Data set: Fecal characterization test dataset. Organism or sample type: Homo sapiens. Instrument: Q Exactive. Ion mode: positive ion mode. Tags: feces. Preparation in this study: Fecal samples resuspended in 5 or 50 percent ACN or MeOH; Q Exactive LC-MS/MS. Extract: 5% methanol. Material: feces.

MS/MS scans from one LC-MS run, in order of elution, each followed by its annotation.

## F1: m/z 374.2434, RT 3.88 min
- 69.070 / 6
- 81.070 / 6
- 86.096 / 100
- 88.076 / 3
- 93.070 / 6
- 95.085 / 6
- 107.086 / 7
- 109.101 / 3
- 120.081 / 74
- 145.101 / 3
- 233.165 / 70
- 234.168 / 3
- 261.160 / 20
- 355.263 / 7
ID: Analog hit: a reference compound | O=C(NC1CCCCC1)NC(Cc1ccccc1)C(=O)N1CCCCC1 | [M+H]+ | delta +15.9949 | +O. 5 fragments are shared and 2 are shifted. So [M+H]+ of C21H31N3O3. Treat the relationship as a lead only.
Annotated peaks: 261.160 C15H21N2O2+; 233.165 C14H21N2O+; 120.081 C8H10N+; 93.070 C7H9+; 86.096 C5H12N+; 69.070 C5H9+

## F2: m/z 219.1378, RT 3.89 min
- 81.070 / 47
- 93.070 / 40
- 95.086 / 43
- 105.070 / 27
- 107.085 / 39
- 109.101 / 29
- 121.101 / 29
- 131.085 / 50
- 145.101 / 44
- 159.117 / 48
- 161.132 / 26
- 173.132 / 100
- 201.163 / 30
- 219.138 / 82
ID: Composition C14H19O2+; not identified further.
Annotated peaks: 219.138 C14H19O2+ (precursor); 173.132 C13H17+ (loss of CH2O2); 161.132 C12H17+ (loss of C2H2O2); 159.117 C12H15+ (loss of C2H4O2); 145.101 C11H13+ (loss of C3H6O2); 131.085 C10H11+ (loss of C4H8O2); 121.101 C9H13+ (loss of C5H6O2); 109.101 C8H13+; 107.085 C8H11+; 105.070 C8H9+; 95.086 C7H11+; 93.070 C7H9+; 81.070 C6H9+

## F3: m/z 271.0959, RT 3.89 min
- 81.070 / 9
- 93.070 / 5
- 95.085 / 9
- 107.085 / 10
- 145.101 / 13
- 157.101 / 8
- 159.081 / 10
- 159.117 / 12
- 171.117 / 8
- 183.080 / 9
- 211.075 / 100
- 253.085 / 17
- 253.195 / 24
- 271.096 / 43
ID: Composition C16H15O4+; not identified further.
Annotated peaks: 271.096 C16H15O4+ (precursor); 253.085 C16H13O3+ (loss of H2O); 211.075 C14H11O2+ (loss of C2H4O2); 183.080 C13H11O+ (loss of C3H4O3); 171.117 C13H15+ (loss of C3O4); 159.081 C11H11O+; 157.101 C12H13+; 107.085 C8H11+; 93.070 C7H9+; 81.070 C6H9+

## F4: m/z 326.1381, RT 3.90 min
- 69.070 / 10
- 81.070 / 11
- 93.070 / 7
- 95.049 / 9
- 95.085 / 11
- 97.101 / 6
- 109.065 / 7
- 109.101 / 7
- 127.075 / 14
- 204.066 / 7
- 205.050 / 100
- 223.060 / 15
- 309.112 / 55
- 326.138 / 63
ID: Composition C19H20NO4+; not identified further.
Annotated peaks: 326.138 C19H20NO4+ (precursor); 309.112 C19H17O4+ (loss of NH3); 205.050 C11H9O4+; 204.066 C11H10NO3+; 127.075 C7H11O2+; 109.101 C8H13+; 109.065 C7H9O+; 97.101 C7H13+; 95.085 C7H11+; 95.049 C6H7O+; 93.070 C7H9+; 81.070 C6H9+; 69.070 C5H9+

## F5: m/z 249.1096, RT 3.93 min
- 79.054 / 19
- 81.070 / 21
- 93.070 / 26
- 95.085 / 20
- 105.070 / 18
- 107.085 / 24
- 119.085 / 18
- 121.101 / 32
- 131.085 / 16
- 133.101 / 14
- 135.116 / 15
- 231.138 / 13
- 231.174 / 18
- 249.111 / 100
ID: Likely formula C12H18O4 ([M+Na]+, ion C12H18NaO4+).
Annotated peaks: 249.111 C12H18NaO4+ (precursor); 135.116 C10H15+; 133.101 C10H13+; 131.085 C10H11+; 121.101 C9H13+; 119.085 C9H11+; 107.085 C8H11+; 105.070 C8H9+; 95.085 C7H11+; 93.070 C7H9+; 81.070 C6H9+; 79.054 C6H7+

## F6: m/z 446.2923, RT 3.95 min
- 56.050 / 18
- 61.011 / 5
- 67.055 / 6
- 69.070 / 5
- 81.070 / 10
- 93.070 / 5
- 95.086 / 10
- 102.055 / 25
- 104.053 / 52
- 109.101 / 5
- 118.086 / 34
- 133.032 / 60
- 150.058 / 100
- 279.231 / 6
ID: Likely formula C23H43NO5S ([M+H]+, ion C23H44NO5S+). Class: Carboxylic acids and derivatives.
Annotated peaks: 279.231 C18H31O2+; 150.058 C5H12NO2S+; 133.032 C5H9O2S+; 118.086 C5H12NO2+; 109.101 C8H13+; 104.053 C4H10NS+; 102.055 C4H8NO2+; 95.086 C7H11+; 93.070 C7H9+; 81.070 C6H9+; 69.070 C5H9+; 67.055 C5H7+; 61.011 C2H5S+; 56.050 C3H6N+

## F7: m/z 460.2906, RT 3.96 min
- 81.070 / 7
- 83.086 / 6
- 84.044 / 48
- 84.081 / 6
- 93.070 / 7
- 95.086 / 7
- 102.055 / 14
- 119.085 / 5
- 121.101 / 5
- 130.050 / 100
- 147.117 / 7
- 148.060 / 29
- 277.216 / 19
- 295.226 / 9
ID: Likely formula C23H41NO8 ([M+H]+, ion C23H42NO8+). Class: Carboxylic acids and derivatives.
Annotated peaks: 295.226 C18H31O3+; 277.216 C18H29O2+; 148.060 C5H10NO4+; 147.117 C11H15+; 130.050 C5H8NO3+; 121.101 C9H13+; 119.085 C9H11+; 102.055 C4H8NO2+; 95.086 C7H11+; 93.070 C7H9+; 84.081 C5H10N+; 84.044 C4H6NO+; 83.086 C6H11+; 81.070 C6H9+

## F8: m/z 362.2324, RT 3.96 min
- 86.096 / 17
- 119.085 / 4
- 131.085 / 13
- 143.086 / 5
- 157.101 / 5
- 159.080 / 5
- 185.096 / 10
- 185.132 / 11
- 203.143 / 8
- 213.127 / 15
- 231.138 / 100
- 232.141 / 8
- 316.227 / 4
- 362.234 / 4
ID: Likely formula C21H31NO4 ([M+H]+, ion C21H32NO4+).
Annotated peaks: 362.234 C21H32NO4+ (precursor); 316.227 C20H30NO2+ (loss of CH2O2); 231.138 C15H19O2+; 213.127 C15H17O+; 203.143 C14H19O+; 185.132 C14H17+; 185.096 C13H13O+; 159.080 C11H11O+; 157.101 C12H13+; 143.086 C11H11+; 131.085 C10H11+; 119.085 C9H11+; 86.096 C5H12N+

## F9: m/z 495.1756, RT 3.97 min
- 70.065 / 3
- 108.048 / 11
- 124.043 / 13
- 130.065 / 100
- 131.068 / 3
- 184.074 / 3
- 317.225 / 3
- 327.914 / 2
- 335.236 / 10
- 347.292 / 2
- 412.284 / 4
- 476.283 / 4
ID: Unassigned.

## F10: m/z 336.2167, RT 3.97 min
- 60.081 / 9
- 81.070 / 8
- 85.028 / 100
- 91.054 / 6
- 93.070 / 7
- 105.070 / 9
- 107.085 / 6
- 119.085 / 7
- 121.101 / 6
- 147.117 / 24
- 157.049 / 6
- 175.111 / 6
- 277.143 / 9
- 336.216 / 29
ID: Composition C19H30NO4+; not identified further.
Annotated peaks: 336.216 C19H30NO4+ (precursor); 277.143 C16H21O4+ (loss of C3H9N); 175.111 C12H15O+; 157.049 C7H9O4+; 147.117 C11H15+; 121.101 C9H13+; 119.085 C9H11+; 107.085 C8H11+; 105.070 C8H9+; 93.070 C7H9+; 91.054 C7H7+; 85.028 C4H5O2+; 81.070 C6H9+; 60.081 C3H10N+

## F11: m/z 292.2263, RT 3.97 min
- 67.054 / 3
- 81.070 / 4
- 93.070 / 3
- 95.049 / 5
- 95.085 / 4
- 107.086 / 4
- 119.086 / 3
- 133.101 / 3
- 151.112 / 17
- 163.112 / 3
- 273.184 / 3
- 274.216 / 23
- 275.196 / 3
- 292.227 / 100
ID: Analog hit: FA 18:2;O3 | [M+H-2H2O]+ | delta -0.9840 | +HN -O. 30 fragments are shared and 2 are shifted. Ion formula C18H30NO2+. Treat the relationship as a lead only.
Annotated peaks: 292.227 C18H30NO2+ (precursor); 274.216 C18H28NO+ (loss of H2O); 163.112 C11H15O+; 151.112 C10H15O+; 133.101 C10H13+; 119.086 C9H11+; 107.086 C8H11+; 95.085 C7H11+; 95.049 C6H7O+; 93.070 C7H9+; 81.070 C6H9+; 67.054 C5H7+

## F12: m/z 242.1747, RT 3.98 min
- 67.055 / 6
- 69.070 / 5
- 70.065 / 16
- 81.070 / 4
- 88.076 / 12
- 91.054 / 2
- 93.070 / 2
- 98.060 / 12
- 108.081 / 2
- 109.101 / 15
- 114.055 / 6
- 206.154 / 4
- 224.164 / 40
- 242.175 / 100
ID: Composition C13H24NO3+; not identified further.
Annotated peaks: 242.175 C13H24NO3+ (precursor); 224.164 C13H22NO2+ (loss of H2O); 206.154 C13H20NO+ (loss of 2 H2O); 114.055 C5H8NO2+; 109.101 C8H13+; 108.081 C7H10N+; 98.060 C5H8NO+; 93.070 C7H9+; 91.054 C7H7+; 88.076 C4H10NO+; 81.070 C6H9+; 70.065 C4H8N+; 69.070 C5H9+; 67.055 C5H7+

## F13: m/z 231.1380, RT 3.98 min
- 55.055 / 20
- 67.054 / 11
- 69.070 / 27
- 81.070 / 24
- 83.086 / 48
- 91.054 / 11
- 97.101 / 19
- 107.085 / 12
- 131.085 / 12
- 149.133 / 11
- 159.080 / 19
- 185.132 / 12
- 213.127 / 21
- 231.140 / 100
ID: No confident match or formula.

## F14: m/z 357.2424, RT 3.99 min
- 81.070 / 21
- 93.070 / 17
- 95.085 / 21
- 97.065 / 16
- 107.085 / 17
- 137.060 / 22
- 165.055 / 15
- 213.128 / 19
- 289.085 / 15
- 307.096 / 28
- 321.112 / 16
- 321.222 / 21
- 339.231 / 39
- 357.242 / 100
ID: Composition C23H33O3+; not identified further.
Possible structures (probability): 0.11 Digitoxigenin, CC12CCC(O)CC1CCC1C2CCC2(C)C(C3=CC(=O)OC3)CCC12O as [M+H-H2O]+; 0.10 beta-Anhydroepidigitoxigenin, CC12CCC3C(CCC4CC(O)CCC43C)C1=CCC2C1=CC(=O)OC1 as [M+H]+; 0.09 Rostafuroxin, CC12CCC(O)CC1CCC1C2CCC2(C)C(O)(c3ccoc3)CCC12O as [M+H-H2O]+; 0.08 CC12CCC(O)CC1CCC1C2CCC2(C)C(c3ccoc3)CC3OC312 as [M+H]+; 0.03 C=C1CCC2(CCC3C4CC(O)C5=CC(=O)CCC5(C)C4CCC32C)O1 as [M+H]+; 0.59 none of these
Annotated peaks: 357.242 C23H33O3+ (precursor); 339.231 C23H31O2+ (loss of H2O); 321.222 C23H29O+ (loss of 2 H2O); 213.128 C15H17O+; 165.055 C9H9O3+; 137.060 C8H9O2+; 107.085 C8H11+; 97.065 C6H9O+; 95.085 C7H11+; 93.070 C7H9+; 81.070 C6H9+

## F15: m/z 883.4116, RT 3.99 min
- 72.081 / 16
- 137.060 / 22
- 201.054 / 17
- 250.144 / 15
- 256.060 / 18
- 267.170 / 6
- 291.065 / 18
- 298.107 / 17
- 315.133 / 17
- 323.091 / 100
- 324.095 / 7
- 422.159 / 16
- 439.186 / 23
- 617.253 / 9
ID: Not annotated.

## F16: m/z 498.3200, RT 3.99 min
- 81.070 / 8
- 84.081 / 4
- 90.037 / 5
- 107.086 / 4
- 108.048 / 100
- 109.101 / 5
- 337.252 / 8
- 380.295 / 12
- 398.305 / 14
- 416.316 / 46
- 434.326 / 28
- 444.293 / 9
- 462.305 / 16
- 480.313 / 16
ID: Not annotated.

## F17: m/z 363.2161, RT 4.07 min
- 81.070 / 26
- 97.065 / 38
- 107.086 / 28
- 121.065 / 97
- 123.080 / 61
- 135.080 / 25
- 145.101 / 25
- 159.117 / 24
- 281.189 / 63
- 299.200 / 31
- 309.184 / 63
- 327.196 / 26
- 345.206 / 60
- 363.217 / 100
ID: Likely formula C21H30O5 ([M+H]+, ion C21H31O5+). Class: Steroids and steroid derivatives.
Possible structures for C21H30O5 [M+H]+ (probability): 0.13 Hydrocortisone, CC12CCC(=O)C=C1CCC1C2C(O)CC2(C)C1CCC2(O)C(=O)CO; 0.07 6-Hydroxycorticosterone, CC12CCC(=O)C=C1C(O)CC1C2C(O)CC2(C)C(C(=O)CO)CCC12; 0.06 CC12CCC(=O)C=C1CCC1C2C(O)CC2(C=O)C(C(O)CO)CCC12; 0.05 CC12CCC(=O)C=C1CCC1C2C(O)CC2(C)C(C(=O)C(O)O)CCC12; 0.69 none of these
Annotated peaks: 363.217 C21H31O5+ (precursor); 345.206 C21H29O4+ (loss of H2O); 327.196 C21H27O3+ (loss of 2 H2O); 309.184 C21H25O2+ (loss of 3 H2O); 299.200 C20H27O2+ (loss of CH2O2 + H2O); 281.189 C20H25O+ (loss of CH6O4); 159.117 C12H15+; 145.101 C11H13+; 135.080 C9H11O+; 123.080 C8H11O+; 121.065 C8H9O+; 107.086 C8H11+; 97.065 C6H9O+; 81.070 C6H9+

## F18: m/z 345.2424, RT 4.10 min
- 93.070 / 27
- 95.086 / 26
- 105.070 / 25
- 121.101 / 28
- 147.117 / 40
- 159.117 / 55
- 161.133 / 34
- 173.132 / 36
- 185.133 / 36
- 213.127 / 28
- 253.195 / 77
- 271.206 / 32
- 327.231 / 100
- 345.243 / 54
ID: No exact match. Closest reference: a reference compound, CC1(C(=O)O)CCCC2(C)C1CCC13CC(CCC21)C1(CO)OC31 ([M+H-H2O]+ 317.2111), shifted by +28.0313 (+C2H4). (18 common, 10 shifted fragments) Ion formula C22H33O3+. The link is tentative.
Annotated peaks: 345.243 C22H33O3+ (precursor); 327.231 C22H31O2+ (loss of H2O); 271.206 C19H27O+ (loss of C3H6O2); 253.195 C19H25+ (loss of C3H8O3); 185.133 C14H17+; 173.132 C13H17+; 161.133 C12H17+; 159.117 C12H15+; 147.117 C11H15+; 121.101 C9H13+; 105.070 C8H9+; 95.086 C7H11+; 93.070 C7H9+

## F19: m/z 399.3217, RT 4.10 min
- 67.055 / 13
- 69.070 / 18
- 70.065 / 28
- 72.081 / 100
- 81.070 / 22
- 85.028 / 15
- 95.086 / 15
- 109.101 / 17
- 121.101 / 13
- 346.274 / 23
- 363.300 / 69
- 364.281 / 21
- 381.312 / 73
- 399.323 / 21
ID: Likely formula C22H42N2O4 ([M+H]+, ion C22H43N2O4+).
Annotated peaks: 399.323 C22H43N2O4+ (precursor); 381.312 C22H41N2O3+ (loss of H2O); 363.300 C22H39N2O2+ (loss of 2 H2O); 346.274 C22H36NO2+ (loss of 2 H2O + NH3); 121.101 C9H13+; 109.101 C8H13+; 95.086 C7H11+; 85.028 C4H5O2+; 81.070 C6H9+; 72.081 C4H10N+; 70.065 C4H8N+; 69.070 C5H9+; 67.055 C5H7+

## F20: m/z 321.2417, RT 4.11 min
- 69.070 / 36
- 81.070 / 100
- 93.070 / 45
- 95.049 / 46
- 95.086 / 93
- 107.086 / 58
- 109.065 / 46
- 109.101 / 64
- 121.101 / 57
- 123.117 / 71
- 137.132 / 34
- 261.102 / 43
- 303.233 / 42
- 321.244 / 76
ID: No confident match or formula.

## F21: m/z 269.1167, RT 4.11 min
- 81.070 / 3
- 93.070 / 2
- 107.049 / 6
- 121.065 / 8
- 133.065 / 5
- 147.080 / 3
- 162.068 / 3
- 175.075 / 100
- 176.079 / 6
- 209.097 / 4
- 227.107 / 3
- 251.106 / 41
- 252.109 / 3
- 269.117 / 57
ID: Composition C17H17O3+; not identified further.
Annotated peaks: 269.117 C17H17O3+ (precursor); 251.106 C17H15O2+ (loss of H2O); 175.075 C11H11O2+ (loss of C6H6O); 133.065 C9H9O+; 121.065 C8H9O+; 107.049 C7H7O+

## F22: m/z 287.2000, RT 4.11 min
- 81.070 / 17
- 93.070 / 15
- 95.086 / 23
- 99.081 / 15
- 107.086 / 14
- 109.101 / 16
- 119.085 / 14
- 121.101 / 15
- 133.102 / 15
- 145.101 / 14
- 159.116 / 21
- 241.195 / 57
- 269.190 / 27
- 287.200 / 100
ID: Composition C19H27O2+; not identified further.
Annotated peaks: 287.200 C19H27O2+ (precursor); 269.190 C19H25O+ (loss of H2O); 241.195 C18H25+ (loss of CH2O2); 159.116 C12H15+; 145.101 C11H13+; 133.102 C10H13+; 121.101 C9H13+; 119.085 C9H11+; 109.101 C8H13+; 107.086 C8H11+; 99.081 C6H11O+; 95.086 C7H11+; 93.070 C7H9+; 81.070 C6H9+

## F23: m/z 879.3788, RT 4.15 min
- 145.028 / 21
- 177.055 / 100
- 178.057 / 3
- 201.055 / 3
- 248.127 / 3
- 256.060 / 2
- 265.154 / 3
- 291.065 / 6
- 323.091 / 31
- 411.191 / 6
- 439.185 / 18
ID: Not annotated.

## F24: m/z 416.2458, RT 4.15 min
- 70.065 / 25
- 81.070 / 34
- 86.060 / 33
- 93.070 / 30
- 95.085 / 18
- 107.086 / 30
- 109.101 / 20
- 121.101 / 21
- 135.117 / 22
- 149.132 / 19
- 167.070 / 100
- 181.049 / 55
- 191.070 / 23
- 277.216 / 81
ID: Best formula C21H37NO5S as [M+H]+; not identified further.
Annotated peaks: 277.216 C18H29O2+; 191.070 C11H11O3+; 181.049 C9H9O4+; 167.070 C9H11O3+; 149.132 C11H17+; 135.117 C10H15+; 121.101 C9H13+; 109.101 C8H13+; 107.086 C8H11+; 95.085 C7H11+; 93.070 C7H9+; 86.060 C4H8NO+; 81.070 C6H9+; 70.065 C4H8N+

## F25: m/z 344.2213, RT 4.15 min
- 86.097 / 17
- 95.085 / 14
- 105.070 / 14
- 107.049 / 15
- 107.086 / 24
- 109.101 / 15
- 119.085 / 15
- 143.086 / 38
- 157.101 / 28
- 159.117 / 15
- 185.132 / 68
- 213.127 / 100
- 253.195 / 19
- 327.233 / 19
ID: Composition C21H30NO3+; not identified further.
Annotated peaks: 253.195 C19H25+ (loss of C2H5NO3); 213.127 C15H17O+; 185.132 C14H17+; 159.117 C12H15+; 157.101 C12H13+; 143.086 C11H11+; 119.085 C9H11+; 109.101 C8H13+; 107.086 C8H11+; 107.049 C7H7O+; 105.070 C8H9+; 95.085 C7H11+; 86.097 C5H12N+

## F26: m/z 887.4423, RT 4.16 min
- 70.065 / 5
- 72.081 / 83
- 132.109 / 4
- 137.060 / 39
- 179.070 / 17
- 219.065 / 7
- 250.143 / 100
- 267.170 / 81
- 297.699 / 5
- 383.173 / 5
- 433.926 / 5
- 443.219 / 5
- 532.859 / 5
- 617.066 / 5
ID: No annotation.

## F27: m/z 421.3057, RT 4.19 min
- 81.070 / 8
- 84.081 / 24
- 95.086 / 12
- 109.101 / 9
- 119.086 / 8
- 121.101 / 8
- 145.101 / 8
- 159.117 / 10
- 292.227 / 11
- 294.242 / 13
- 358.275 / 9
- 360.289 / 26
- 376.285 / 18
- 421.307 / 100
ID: Tentative composition C24H41N2O4+.
Annotated peaks: 421.307 C24H41N2O4+ (precursor); 376.285 C23H38NO3+ (loss of CH3NO); 360.289 C23H38NO2+ (loss of CH3NO2); 358.275 C23H36NO2+ (loss of CH5NO2); 294.242 C18H32NO2+; 292.227 C18H30NO2+; 159.117 C12H15+; 145.101 C11H13+; 121.101 C9H13+; 119.086 C9H11+; 109.101 C8H13+; 95.086 C7H11+; 84.081 C5H10N+; 81.070 C6H9+

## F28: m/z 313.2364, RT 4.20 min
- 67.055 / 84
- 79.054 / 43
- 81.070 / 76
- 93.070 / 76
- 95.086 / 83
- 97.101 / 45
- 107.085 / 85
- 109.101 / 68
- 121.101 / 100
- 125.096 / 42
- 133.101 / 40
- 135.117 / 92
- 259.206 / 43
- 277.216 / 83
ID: Composition C18H33O4+; not identified further.
Annotated peaks: 277.216 C18H29O2+ (loss of 2 H2O); 259.206 C18H27O+ (loss of 3 H2O); 135.117 C10H15+; 133.101 C10H13+; 125.096 C8H13O+; 121.101 C9H13+; 109.101 C8H13+; 107.085 C8H11+; 97.101 C7H13+; 95.086 C7H11+; 93.070 C7H9+; 81.070 C6H9+; 79.054 C6H7+; 67.055 C5H7+

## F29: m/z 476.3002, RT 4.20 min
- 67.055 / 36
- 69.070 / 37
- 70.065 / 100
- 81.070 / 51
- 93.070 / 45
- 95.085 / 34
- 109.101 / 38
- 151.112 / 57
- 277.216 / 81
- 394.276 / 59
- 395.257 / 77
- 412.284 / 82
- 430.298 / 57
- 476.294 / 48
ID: Composition C27H42NO6+; not identified further. Class: Carboxylic acids and derivatives.
Annotated peaks: 412.284 C26H38NO3+ (loss of CH2O2 + H2O); 395.257 C26H35O3+ (loss of CH7NO3); 394.276 C26H36NO2+ (loss of CH6O4); 277.216 C18H29O2+; 151.112 C10H15O+; 109.101 C8H13+; 95.085 C7H11+; 93.070 C7H9+; 81.070 C6H9+; 70.065 C4H8N+; 69.070 C5H9+; 67.055 C5H7+

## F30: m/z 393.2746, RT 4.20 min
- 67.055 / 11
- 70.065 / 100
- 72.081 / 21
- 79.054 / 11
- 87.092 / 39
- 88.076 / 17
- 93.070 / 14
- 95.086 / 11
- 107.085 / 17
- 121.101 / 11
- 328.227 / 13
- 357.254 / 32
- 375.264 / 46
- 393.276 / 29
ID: Likely formula C22H36N2O4 ([M+H]+, ion C22H37N2O4+).
Annotated peaks: 393.276 C22H37N2O4+ (precursor); 375.264 C22H35N2O3+ (loss of H2O); 357.254 C22H33N2O2+ (loss of 2 H2O); 328.227 C21H30NO2+ (loss of CH7NO2); 121.101 C9H13+; 107.085 C8H11+; 95.086 C7H11+; 93.070 C7H9+; 88.076 C4H10NO+; 87.092 C4H11N2+; 79.054 C6H7+; 72.081 C4H10N+; 70.065 C4H8N+; 67.055 C5H7+

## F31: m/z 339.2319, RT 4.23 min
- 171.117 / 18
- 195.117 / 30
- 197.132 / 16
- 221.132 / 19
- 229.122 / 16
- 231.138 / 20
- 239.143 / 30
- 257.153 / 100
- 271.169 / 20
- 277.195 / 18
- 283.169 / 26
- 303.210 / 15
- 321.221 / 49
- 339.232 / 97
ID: Tentative composition C23H31O2+.
Annotated peaks: 339.232 C23H31O2+ (precursor); 321.221 C23H29O+ (loss of H2O); 303.210 C23H27+ (loss of 2 H2O); 283.169 C19H23O2+ (loss of C4H8); 277.195 C21H25+ (loss of C2H6O2); 271.169 C18H23O2+ (loss of C5H8); 257.153 C17H21O2+ (loss of C6H10); 239.143 C17H19O+; 231.138 C15H19O2+; 229.122 C15H17O2+; 221.132 C17H17+; 197.132 C15H17+; 195.117 C15H15+; 171.117 C13H15+

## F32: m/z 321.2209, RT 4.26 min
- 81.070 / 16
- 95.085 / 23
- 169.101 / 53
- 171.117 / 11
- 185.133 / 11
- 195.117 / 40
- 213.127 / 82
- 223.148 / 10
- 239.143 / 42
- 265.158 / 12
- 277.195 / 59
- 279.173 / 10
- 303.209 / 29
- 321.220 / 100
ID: Tentative composition C23H29O+.
Annotated peaks: 321.220 C23H29O+ (precursor); 279.173 C20H23O+ (loss of C3H6); 277.195 C21H25+ (loss of C2H4O); 265.158 C19H21O+ (loss of C4H8); 239.143 C17H19O+ (loss of C6H10); 223.148 C17H19+ (loss of C6H10O); 213.127 C15H17O+; 195.117 C15H15+; 185.133 C14H17+; 171.117 C13H15+; 169.101 C13H13+; 95.085 C7H11+; 81.070 C6H9+

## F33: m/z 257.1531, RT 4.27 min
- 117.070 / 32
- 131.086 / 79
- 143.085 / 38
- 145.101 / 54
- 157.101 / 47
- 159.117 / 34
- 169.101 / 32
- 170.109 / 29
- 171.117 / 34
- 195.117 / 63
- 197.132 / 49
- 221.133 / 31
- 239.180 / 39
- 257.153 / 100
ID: Composition C17H21O2+; not identified further.
Annotated peaks: 257.153 C17H21O2+ (precursor); 221.133 C17H17+ (loss of 2 H2O); 197.132 C15H17+ (loss of C2H4O2); 195.117 C15H15+ (loss of C2H6O2); 171.117 C13H15+ (loss of C4H6O2); 170.109 C13H14+•; 169.101 C13H13+ (loss of C4H8O2); 159.117 C12H15+ (loss of C5H6O2); 157.101 C12H13+; 145.101 C11H13+; 143.085 C11H11+; 131.086 C10H11+; 117.070 C9H9+
